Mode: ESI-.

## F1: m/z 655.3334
59.0125,3
71.0125,2
83.0490,4
150.0677,8
163.1120,4
171.1019,2
179.1070,5 = C11H15O2-
209.1177,100 = C12H17O3-
210.1211,6
211.1332,3
227.1284,5 = C12H19O4-
253.0926,5 = C9H17O8-
401.2326,3
493.3536,17 = C29H49O6-
494.3576,2
637.3217,5 = C33H49O12- loss of H2O
655.3303,2 = precursor
Call: Ion formula C33H51O13-; adduct and structure open. Estimated probability 0.95. Energy setting: 27.5.

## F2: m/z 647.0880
63.0227,6
65.0020,9
83.0126,8
107.0127,13
109.0285,16
111.0076,12
123.0077,10
125.0235,24
139.0029,18
151.0027,49
153.0184,19
154.9980,7
163.0030,8
166.9973,11
169.0135,29 = C7H5O5-
178.9978,68
193.0135,10 = C9H5O5-
194.9927,7
215.0340,8
243.0297,13 = C13H7O5-
259.0247,8 = C13H7O6-
261.0404,8 = C13H9O6-
271.0245,27
272.0318,12
287.0196,20
289.0353,12 = C14H9O7-
299.0189,12
300.0276,9
300.9987,7
301.0353,17 = C15H9O7-
315.0145,72
316.0202,11
317.0297,19 = C15H9O8-
331.0660,8
333.0252,100 = C15H9O9-
479.0833,17 = C21H19O13-
Call: Ion C28H23O18-, likely [M-H]- of C28H24O18; structure open. Estimated probability 0.99. Energy setting: 27.5.

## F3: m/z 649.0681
125.0236,3
145.0288,2
161.0238,3
166.9980,2
169.0135,3
173.0233,2
189.0186,5
201.0186,2
217.0133,4
229.0135,4
245.0092,4
247.0259,3
257.0094,2
270.9886,3
273.0042,4
275.0201,5 = C13H7O7-
299.9906,2
300.9990,58
302.0019,5
315.9859,2
316.9938,100
317.9974,8
463.0520,7 = C20H15O13-
481.0626,9 = C20H17O14-
649.0708,3 = precursor
Call: Ion C27H21O19-, likely [M-H]- of C27H22O19; structure open. Likely class: Tannins. Estimated probability 0.99. Energy setting: 27.5.

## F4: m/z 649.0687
95.0127,11
111.0078,11
117.0334,8
123.0080,21
125.0235,71
139.0026,9
145.0283,12
161.0237,17 = C9H5O3-
166.9977,26
168.0056,11
169.0134,87 = C7H5O5-
173.0234,8
189.0186,22
191.0339,11
201.0187,14
214.9975,8
217.0136,22
229.0130,10
245.0094,31
247.0246,15 = C12H7O6-
261.0041,10
270.9881,22
273.0039,46
275.0202,11 = C13H7O7-
298.9838,28
299.9898,16
300.9992,92
302.0034,14
316.9940,100
405.0466,10 = C18H13O11-
433.0395,14
445.0400,23
461.0356,31 = C20H13O13-
463.0509,23 = C20H15O13-
481.0608,12
613.0477,10 = C27H17O17- loss of 2 H2O
Call: Ion C27H21O19-, likely [M-H]- of C27H22O19; structure open. Likely class: Tannins. Estimated probability 0.97. Energy setting: 27.5.

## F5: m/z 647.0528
117.0335,13
123.0079,16
125.0235,43
139.0029,16
145.0285,22
147.0441,16
161.0236,35 = C9H5O3-
163.0029,16
163.0393,39 = C9H7O3-
169.0134,49 = C7H5O5-
173.0237,19
175.0396,12 = C10H7O3-
182.9932,14
189.0188,39
190.0260,16
191.0345,44 = C10H7O4-
201.0189,15
216.0061,16
217.0137,63
219.0295,51 = C11H7O5-
245.0088,42
259.9953,20
261.0043,20
263.0194,20 = C12H7O7-
287.9910,24
288.9999,21
300.9986,46
389.0515,13 = C18H13O10-
405.0446,20
407.0624,22
433.0412,96 = C19H13O12-
451.0522,14 = C19H15O13-
559.0716,43
575.0677,44 = C25H19O16- loss of C2O3
585.0528,13 = C26H17O16- loss of CH2O3
603.0632,100 = C26H19O17- loss of CO2
Call: Ion C27H19O19-, likely [M-H]- of C27H20O19; structure open. Likely class: Tannins. Estimated probability 0.99. Energy setting: 27.5.

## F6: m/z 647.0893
65.0019,12
71.0124,8
83.0124,7
96.9592,8
107.0129,18
109.0285,15
111.0074,17
123.0076,14
125.0234,36
139.0027,20
151.0028,43
153.0186,15 = C7H5O4-
154.9974,10
166.9974,18
169.0134,56
178.9979,65
193.0139,10 = C9H5O5-
199.0407,8 = C12H7O3-
243.0302,14 = C13H7O5-
259.0251,10 = C13H7O6-
261.0404,9 = C13H9O6-
271.0236,22
272.0307,8
287.0194,17
289.0355,12 = C14H9O7-
299.0195,9
300.0262,9
300.9984,20
301.0350,17 = C15H9O7-
313.0573,10 = C13H13O9-
315.0150,65
316.0198,10
317.0274,17
333.0250,100 = C15H9O9-
479.0807,22
603.1661,8
Call: Ion C28H23O18-, likely [M-H]- of C28H24O18; structure open. Estimated probability 0.98. Energy setting: 27.5.

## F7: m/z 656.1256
71.0126,8
107.0127,16 = C4HN3O-•
123.0077,8
125.0233,39 = C4H3N3O2-•
151.0029,19
162.0187,9
163.0029,7
166.9973,11
168.0052,7
169.0135,58
177.0189,13
178.9978,9
190.0135,14
204.0293,15
208.0246,20
211.0233,14
227.0344,13
255.0297,14
266.0466,8
269.0460,17
271.0466,30
284.0334,18
285.0403,11
297.0392,18
301.0351,9
306.0409,36
313.0575,17
323.0440,11
324.0514,100
325.0529,9
447.0917,11
486.1050,12 = C13H18F2N7O11-
536.1048,22
638.1147,40 = C20H22F2N7O15- loss of H2O
639.1185,7
656.1253,21 = precursor
Call: Formula only (level 4): C20H25F2N7O16, [M-H]-. Energy setting: 27.5.

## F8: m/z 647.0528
117.0335,13
123.0079,16
125.0235,43
139.0029,16
145.0285,22
147.0441,16
161.0236,35 = C9H5O3-
163.0029,16
163.0393,39 = C9H7O3-
169.0134,49 = C7H5O5-
173.0237,19
175.0396,12 = C10H7O3-
182.9932,14
189.0188,39
190.0260,16
191.0345,44 = C10H7O4-
201.0189,15
216.0061,16
217.0137,63
219.0295,51 = C11H7O5-
245.0088,42
259.9953,20
261.0043,20
263.0194,20 = C12H7O7-
287.9910,24
288.9999,21
300.9986,46
389.0515,13 = C18H13O10-
405.0446,20
407.0624,22
433.0412,96 = C19H13O12-
451.0522,14 = C19H15O13-
559.0716,43
575.0677,44 = C25H19O16- loss of C2O3
585.0528,13 = C26H17O16- loss of CH2O3
603.0632,100 = C26H19O17- loss of CO2
Call: Ion C27H19O19-, likely [M-H]- of C27H20O19; structure open. Likely class: Tannins. Estimated probability 0.99. Energy setting: 27.5.

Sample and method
Source given for the study: Triadica sebifera
Mass spectrometer: Q Exactive
Study: Reference metabolome of Triadica sebifera, several tissues, redundant spectra removed
